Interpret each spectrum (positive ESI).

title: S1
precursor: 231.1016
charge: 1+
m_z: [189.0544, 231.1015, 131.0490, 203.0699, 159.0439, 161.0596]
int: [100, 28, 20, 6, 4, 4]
label: ["C11H9O3+ (C3H6 lost)", "C14H15O3+ precursor", "C9H7O+", "C12H11O3+ (C2H4 lost)", "C10H7O2+ (C4H8O lost)", null]
Composition C14H15O3+; not identified further. (p = 1.00). tR 120 s.

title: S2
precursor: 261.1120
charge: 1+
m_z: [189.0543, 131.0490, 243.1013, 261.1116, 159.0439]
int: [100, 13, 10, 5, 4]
label: ["C11H9O3+ (C4H8O lost)", "C9H7O+", "C15H15O3+ (H2O lost)", "C15H17O4+ precursor", null]
Composition C15H17O4+; not identified further. Likely class: Coumarins and derivatives. (p = 1.00). tR 150 s.
Candidates, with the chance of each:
Meranzin, COc1ccc2ccc(=O)oc2c1CC(O)C(C)(C)O as [M+H-H2O]+ (0.30)
Isomeranzin, COc1ccc2ccc(=O)oc2c1CC(=O)C(C)C as [M+H]+ (0.16)
Meranzin, COc1ccc2ccc(=O)oc2c1CC1OC1(C)C as [M+H]+ (0.14)
none of these (0.40)

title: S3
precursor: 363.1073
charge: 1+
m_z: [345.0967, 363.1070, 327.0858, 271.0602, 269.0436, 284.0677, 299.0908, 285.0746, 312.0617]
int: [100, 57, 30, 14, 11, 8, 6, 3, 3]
label: ["C18H17O7+ (H2O lost)", "C18H19O8+ precursor", "C18H15O6+ (2 H2O lost)", "C15H11O5+ (C3H8O3 lost)", "C15H9O5+ (C3H10O3 lost)", null, "C17H15O5+ (CH2O2 + H2O lost)", null, null]
Ion C18H19O8+, likely [M+H]+ of C18H18O8; structure open. (p = 1.00). tR 108 s.
Candidates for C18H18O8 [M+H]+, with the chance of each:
Secosterigmatocystin, COc1cc(O)c(C(CO)C(O)CO)c2oc3cccc(O)c3c(=O)c12 (0.30)
none of these (0.70)

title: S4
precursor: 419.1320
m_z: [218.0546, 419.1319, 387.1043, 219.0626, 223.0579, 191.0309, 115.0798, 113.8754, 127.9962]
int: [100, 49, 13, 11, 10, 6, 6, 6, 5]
Not annotated. tR 159 s.

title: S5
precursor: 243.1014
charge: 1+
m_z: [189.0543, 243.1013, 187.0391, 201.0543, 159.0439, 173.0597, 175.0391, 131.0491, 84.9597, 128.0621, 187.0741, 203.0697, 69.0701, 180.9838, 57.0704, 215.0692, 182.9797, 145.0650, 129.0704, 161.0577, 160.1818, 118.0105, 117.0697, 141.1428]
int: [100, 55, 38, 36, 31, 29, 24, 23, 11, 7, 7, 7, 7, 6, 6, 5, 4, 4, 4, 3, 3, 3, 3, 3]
label: ["C11H9O3+ (C4H6 lost)", "C15H15O3+ precursor", "C11H7O3+ (C4H8 lost)", "C12H9O3+ (C3H6 lost)", "C10H7O2+ (C5H8O lost)", "C11H9O2+ (C4H6O lost)", "C10H7O3+ (C5H8 lost)", "C9H7O+", null, null, null, "C12H11O3+ (C3H4 lost)", "C5H9+", null, "C4H9+", "C13H11O3+ (C2H4 lost)", null, "C10H9O+ (C5H6O2 lost)", null, null, null, null, null, null]
Composition C15H15O3+; not identified further. (p = 1.00). tR 152 s.

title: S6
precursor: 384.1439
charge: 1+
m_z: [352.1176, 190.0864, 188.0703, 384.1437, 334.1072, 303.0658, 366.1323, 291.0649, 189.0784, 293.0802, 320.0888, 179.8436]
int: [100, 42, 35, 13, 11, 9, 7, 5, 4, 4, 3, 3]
label: ["C20H18NO5+ (CH4O lost)", "C11H12NO2+", "C11H10NO2+", "C21H22NO6+ precursor", "C20H16NO4+ (CH6O2 lost)", "C19H11O4+ (C2H11NO2 lost)", "C21H20NO5+ (H2O lost)", "C18H11O4+ (C3H11NO2 lost)", null, "C18H13O4+ (C3H9NO2 lost)", null, null]
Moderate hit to Rhoeadine, COC1OC2c3cc4c(cc3CCN(C)C2c2ccc3c(c21)OCO3)OCO4; C21H21NO6 as [M+H]+. The formula is firmer than the structure. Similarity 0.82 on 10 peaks. tR 143 s.

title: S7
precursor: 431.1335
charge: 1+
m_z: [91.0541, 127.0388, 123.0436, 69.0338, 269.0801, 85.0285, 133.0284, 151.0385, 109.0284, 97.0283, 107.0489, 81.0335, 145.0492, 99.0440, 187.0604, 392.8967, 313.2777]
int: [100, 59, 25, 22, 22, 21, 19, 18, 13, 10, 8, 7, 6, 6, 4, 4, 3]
label: ["C7H7+", "C6H7O3+", "C7H7O2+", "C4H5O+", "C16H13O4+", "C4H5O2+", "C8H5O2+", "C8H7O3+", "C6H5O2+", "C5H5O2+", "C7H7O+", "C5H5O+", "C6H9O4+", "C5H7O2+", "C8H11O5+", null, null]
Composition C22H23O9+; not identified further. (p = 0.99). tR 173 s.

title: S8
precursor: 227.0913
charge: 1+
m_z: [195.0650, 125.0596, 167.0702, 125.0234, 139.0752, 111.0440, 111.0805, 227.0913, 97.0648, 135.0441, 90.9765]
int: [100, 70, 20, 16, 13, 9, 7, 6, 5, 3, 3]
label: ["C10H11O4+ (CH4O lost)", "C7H9O2+", "C9H11O3+ (C2H4O2 lost)", "C6H5O3+", "C8H11O2+ (C3H4O3 lost)", "C6H7O2+", "C7H11O+", "C11H15O5+ precursor", "C6H9O+", "C8H7O2+ (C3H8O3 lost)", null]
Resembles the [M+H]+ spectrum of 3-(4-methoxy-6-oxopyran-2-yl)butanoic acid (COc1cc(C(C)CC(=O)O)oc(=O)c1, m/z 213.0757); the precursor differs by +CH2. Likely C11H14O5, observed as [M+H]+. Likely change: one more CH2 (methylated form or homolog). Treat the relationship as a lead only. tR 153 s.

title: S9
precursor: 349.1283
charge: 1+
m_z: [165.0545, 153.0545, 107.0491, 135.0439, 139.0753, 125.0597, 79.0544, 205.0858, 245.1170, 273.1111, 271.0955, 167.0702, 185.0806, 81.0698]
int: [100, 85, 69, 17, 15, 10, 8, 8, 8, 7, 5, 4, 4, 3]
label: ["C9H9O3+", "C8H9O3+", "C7H7O+", "C8H7O2+", "C8H11O2+", "C7H9O2+", "C6H7+", "C12H13O3+", "C15H17O3+", "C16H17O4+ (C2H4O3 lost)", "C16H15O4+ (C2H6O3 lost)", null, null, null]
Ion C18H21O7+, likely [M+H]+ of C18H20O7; structure open. (p = 0.97). tR 172 s.
Candidates, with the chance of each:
COC1(C)C(O)C(=O)C(C)=C2Oc3c(C)c(O)cc(C)c3C(=O)OC21 as [M+H]+ (0.06)
Roseopurpurin A, COC1(C)C(O)C(O)=C(C)C(=O)C1Oc1c(C)c(O)cc(C)c1C(=O)O as [M+H-H2O]+ (0.05)
Roseopurpurin C, COC1(C)C(O)C(=O)C(C)=C2OC(=O)c3c(C)cc(O)c(C)c3OC21 as [M+H]+ (0.05)
none of these (0.84)

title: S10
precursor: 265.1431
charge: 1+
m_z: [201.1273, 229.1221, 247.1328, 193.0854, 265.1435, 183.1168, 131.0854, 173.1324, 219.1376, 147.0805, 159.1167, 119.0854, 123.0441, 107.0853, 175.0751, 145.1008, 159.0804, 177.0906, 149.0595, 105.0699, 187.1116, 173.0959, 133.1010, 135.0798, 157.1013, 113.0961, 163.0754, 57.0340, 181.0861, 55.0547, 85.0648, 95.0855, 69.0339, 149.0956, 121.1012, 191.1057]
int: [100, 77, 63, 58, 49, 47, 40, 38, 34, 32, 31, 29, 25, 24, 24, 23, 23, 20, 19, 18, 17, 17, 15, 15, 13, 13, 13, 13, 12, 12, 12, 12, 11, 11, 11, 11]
label: ["C14H17O+ (CH2O2 + H2O lost)", "C15H17O2+ (2 H2O lost)", "C15H19O3+ (H2O lost)", "C11H13O3+ (C4H8O lost)", "C15H21O4+ precursor", "C14H15+ (CH6O4 lost)", "C10H11+", "C13H17+ (C2H4O4 lost)", "C14H19O2+ (CH2O2 lost)", "C10H11O+", "C12H15+", "C9H11+", "C7H7O2+", "C8H11+", "C11H11O2+ (C4H10O2 lost)", "C11H13+", "C11H11O+", "C11H13O2+ (C4H8O2 lost)", "C9H9O2+", "C8H9+", "C13H15O+ (C2H6O3 lost)", "C12H13O+ (C3H8O3 lost)", "C10H13+", "C9H11O+", "C12H13+", "C7H13O+", "C10H11O2+", "C3H5O+", "C10H13O3+ (C5H8O lost)", "C4H7+", "C5H9O+", "C7H11+", "C4H5O+", "C10H13O+", "C9H13+", "C12H15O2+ (C3H6O2 lost)"]
Composition C15H21O4+; not identified further. (p = 1.00). tR 131 s.

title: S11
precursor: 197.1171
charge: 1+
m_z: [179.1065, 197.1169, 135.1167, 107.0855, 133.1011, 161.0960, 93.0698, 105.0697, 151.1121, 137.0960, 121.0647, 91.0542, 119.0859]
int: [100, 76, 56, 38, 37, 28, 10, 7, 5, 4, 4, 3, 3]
label: ["C11H15O2+ (H2O lost)", "C11H17O3+ precursor", "C10H15+ (CH2O3 lost)", "C8H11+ (C3H6O3 lost)", "C10H13+ (CH2O2 + H2O lost)", "C11H13O+ (2 H2O lost)", "C7H9+", "C8H9+ (C3H8O3 lost)", "C10H15O+ (CH2O2 lost)", "C9H13O+ (C2H4O2 lost)", "C8H9O+ (C3H8O2 lost)", "C7H7+", "C9H11+ (C2H6O3 lost)"]
Level 2: Loliolide | C11H16O3 | [M+H]+ | CC1(C)CC(O)CC2(C)OC(=O)C=C12. tR 97 s.

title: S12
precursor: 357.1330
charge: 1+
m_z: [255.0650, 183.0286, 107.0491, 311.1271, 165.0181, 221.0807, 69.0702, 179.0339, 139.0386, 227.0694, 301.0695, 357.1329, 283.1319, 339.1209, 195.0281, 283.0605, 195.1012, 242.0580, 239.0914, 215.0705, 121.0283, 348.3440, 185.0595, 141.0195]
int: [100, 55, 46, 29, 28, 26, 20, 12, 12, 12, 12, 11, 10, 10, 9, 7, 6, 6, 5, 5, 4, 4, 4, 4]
label: ["C15H11O4+", "C8H7O5+", "C7H7O+", "C19H19O4+ (CH2O2 lost)", "C8H5O4+", "C12H13O4+", "C5H9+", "C9H7O4+", "C7H7O3+", "C14H11O3+", "C16H13O6+ (C4H8 lost)", "C20H21O6+ precursor", "C18H19O3+ (C2H2O3 lost)", null, "C9H7O5+", "C16H11O5+ (C4H10O lost)", "C11H15O3+", null, "C12H15O5+", "C13H11O3+", "C7H5O2+", null, "C12H9O2+", null]
Composition C20H21O6+; not identified further. (p = 1.00). tR 151 s.

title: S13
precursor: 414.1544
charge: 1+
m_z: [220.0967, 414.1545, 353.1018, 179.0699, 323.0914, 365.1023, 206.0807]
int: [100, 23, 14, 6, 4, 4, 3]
label: ["C12H14NO3+ (piece *C1c2c(cc3c(c2OC)OCO3)CCN1C)", "C22H24NO7+ precursor", "C20H17O6+ (C2H7NO lost)", "C10H11O3+", "C19H15O5+ (C3H9NO2 lost)", "C21H17O6+ (CH7NO lost)", "C11H12NO3+"]
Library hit: Noscapine; C22H23NO7; [M+H]+; COc1ccc2c(c1OC)C(=O)OC2C1c2c(cc3c(c2OC)OCO3)CCN1C. Isomers are not excluded. tR 138 s.

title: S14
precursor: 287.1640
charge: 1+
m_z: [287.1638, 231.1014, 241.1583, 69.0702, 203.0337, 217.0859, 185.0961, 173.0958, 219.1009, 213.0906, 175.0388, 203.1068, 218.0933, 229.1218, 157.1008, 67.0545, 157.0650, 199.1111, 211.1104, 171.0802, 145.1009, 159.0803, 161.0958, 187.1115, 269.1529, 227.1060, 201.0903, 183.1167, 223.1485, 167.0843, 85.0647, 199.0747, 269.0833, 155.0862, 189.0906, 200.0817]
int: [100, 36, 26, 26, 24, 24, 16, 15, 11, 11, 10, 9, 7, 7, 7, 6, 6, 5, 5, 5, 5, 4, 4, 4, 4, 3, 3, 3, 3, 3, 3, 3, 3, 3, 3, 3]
label: ["C18H23O3+ precursor", "C14H15O3+ (C4H8 lost)", "C17H21O+ (CH2O2 lost)", "C5H9+", null, "C13H13O3+ (C5H10 lost)", "C13H13O+", "C12H13O+", "C13H15O3+ (C5H8 lost)", "C14H13O2+ (C4H10O lost)", "C10H7O3+", "C13H15O2+ (C5H8O lost)", "C13H14O3+•", "C15H17O2+ (C3H6O lost)", "C12H13+", "C5H7+", "C11H9O+", "C14H15O+ (C4H8O2 lost)", null, "C12H11O+", "C11H13+", "C11H11O+", "C11H13O+", "C13H15O+", "C18H21O2+ (H2O lost)", "C15H15O2+ (C3H8O lost)", "C13H13O2+ (C5H10O lost)", "C14H15+", "C17H19+ (CH2O2 + H2O lost)", null, "C5H9O+", "C13H11O2+ (C5H12O lost)", null, "C12H11+", "C12H13O2+ (C6H10O lost)", null]
Composition C18H23O3+; not identified further. (p = 0.99). tR 165 s.

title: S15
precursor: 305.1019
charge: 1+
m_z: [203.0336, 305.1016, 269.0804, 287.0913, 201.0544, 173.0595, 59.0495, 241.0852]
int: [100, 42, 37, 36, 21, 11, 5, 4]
label: ["C11H7O4+", "C16H17O6+ precursor", "C16H13O4+ (2 H2O lost)", "C16H15O5+ (H2O lost)", "C12H9O3+", "C11H9O2+", "C3H7O+", null]
Ion C16H17O6+, likely [M+H]+ of C16H16O6; structure open. (p = 1.00). tR 118 s.
Candidates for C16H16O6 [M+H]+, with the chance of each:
Oxypeucedanin, CC(C)(O)C(O)COc1c2ccoc2cc2oc(=O)ccc12 (0.16)
Heraclenol, CC(C)(O)C(O)COc1c2occc2cc2ccc(=O)oc12 (0.04)
none of these (0.80)

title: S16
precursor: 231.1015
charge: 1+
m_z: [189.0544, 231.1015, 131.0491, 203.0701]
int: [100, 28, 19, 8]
label: ["C11H9O3+ (C3H6 lost)", "C14H15O3+ precursor", "C9H7O+", "C12H11O3+ (C2H4 lost)"]
Composition C14H15O3+; not identified further. Likely class: Coumarins and derivatives. (p = 1.00). tR 163 s.

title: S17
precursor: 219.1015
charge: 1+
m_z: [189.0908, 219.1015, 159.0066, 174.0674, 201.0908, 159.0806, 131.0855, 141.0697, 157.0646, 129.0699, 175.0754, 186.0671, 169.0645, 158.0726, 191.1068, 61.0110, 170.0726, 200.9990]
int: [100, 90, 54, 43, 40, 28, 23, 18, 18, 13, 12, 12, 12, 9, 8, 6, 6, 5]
label: ["C12H13O2+ (CH2O lost)", "C13H15O3+ precursor", null, "C11H10O2+•", "C13H13O2+ (H2O lost)", "C11H11O+ (C2H4O2 lost)", "C10H11+ (C3H4O3 lost)", "C11H9+ (C2H6O3 lost)", "C11H9O+ (C2H6O2 lost)", "C10H9+ (C3H6O3 lost)", "C11H11O2+ (C2H4O lost)", "C12H10O2+•", "C12H9O+ (CH6O2 lost)", null, "C12H15O2+ (CO lost)", null, null, null]
Composition C13H15O3+; not identified further. (p = 1.00). tR 91 s.

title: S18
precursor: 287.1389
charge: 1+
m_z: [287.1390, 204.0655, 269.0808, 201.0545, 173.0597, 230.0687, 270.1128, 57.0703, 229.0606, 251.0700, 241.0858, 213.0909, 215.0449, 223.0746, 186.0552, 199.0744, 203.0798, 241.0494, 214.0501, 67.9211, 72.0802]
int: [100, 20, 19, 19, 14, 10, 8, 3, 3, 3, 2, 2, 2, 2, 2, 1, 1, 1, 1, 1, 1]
label: ["C16H19N2O3+ precursor", "C11H10NO3+ (C5H9N lost)", null, "C12H9O3+ (C4H10N2 lost)", "C11H9O2+", "C12H10N2O3+•", "C16H16NO3+ (NH3 lost)", "C4H9+", "C12H9N2O3+ (C4H10 lost)", null, "C15H13O3+ (CH6N2 lost)", "C14H13O2+ (C2H6N2O lost)", "C11H7N2O3+ (C5H12 lost)", "C15H11O2+ (CH8N2O lost)", "C11H8NO2+", "C13H11O2+ (C3H8N2O lost)", null, null, "C12H8NO3+ (C4H11N lost)", null, null]
Composition C16H19N2O3+; not identified further. (p = 0.95). tR 123 s.

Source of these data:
Instrument: Q Exactive
Run details: material: NIH natural products library pooled plates 8, 10, 18, 20, 28; method: ddMS2 without in-source fragmentation; run type: standard
Project: IIN - Benchmarking dataset - NIH Natural Products - Dilutions and in-source fragmentation experiments
Accession: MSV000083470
